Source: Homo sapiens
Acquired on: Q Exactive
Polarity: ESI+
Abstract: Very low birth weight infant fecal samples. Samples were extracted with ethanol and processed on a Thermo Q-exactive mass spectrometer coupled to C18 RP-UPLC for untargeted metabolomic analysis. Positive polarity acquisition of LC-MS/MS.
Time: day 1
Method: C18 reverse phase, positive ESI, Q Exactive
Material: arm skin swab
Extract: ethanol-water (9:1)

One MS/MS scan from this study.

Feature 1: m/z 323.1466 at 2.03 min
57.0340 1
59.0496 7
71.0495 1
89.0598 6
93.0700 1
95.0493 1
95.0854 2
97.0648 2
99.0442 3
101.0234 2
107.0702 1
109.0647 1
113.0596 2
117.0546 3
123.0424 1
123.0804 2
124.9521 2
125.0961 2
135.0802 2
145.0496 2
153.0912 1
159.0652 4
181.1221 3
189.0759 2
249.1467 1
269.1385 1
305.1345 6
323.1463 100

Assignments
1 (323.1466): Likely formula C15H24O6 ([M+Na]+, ion C15H24NaO6+).
Peaks: 57.0340: C3H5O+ | 59.0496: C3H7O+ | 71.0495: C4H7O+ | 89.0598: C4H9O2+ | 93.0700: C7H9+ | 95.0493: C6H7O+ | 95.0854: C7H11+ | 97.0648: C6H9O+ | 99.0442: C5H7O2+ | 101.0234: C4H5O3+ | 107.0702: C4H11O3+ | 109.0647: C7H9O+ | 113.0596: C6H9O2+ | 117.0546: C5H9O3+ | 123.0424: C5H8NaO2+ | 123.0804: C8H11O+ | 125.0961: C8H13O+ (loss of C7H11NaO5) | 135.0802: C9H11O+ (loss of C6H13NaO5) | 145.0496: C6H9O4+ (loss of C9H15NaO2) | 153.0912: C9H13O2+ (loss of C6H11NaO4) | 159.0652: C7H11O4+ (loss of C8H13NaO2) | 181.1221: C11H17O2+ (loss of C4H7NaO4) | 189.0759: C8H13O5+ (loss of C7H11NaO) | 249.1467: C13H22NaO3+ (loss of C2H2O3) | 269.1385: C14H21O5+ (loss of CH3NaO) | 305.1345: C15H22NaO5+ (loss of H2O) | 323.1463: precursor
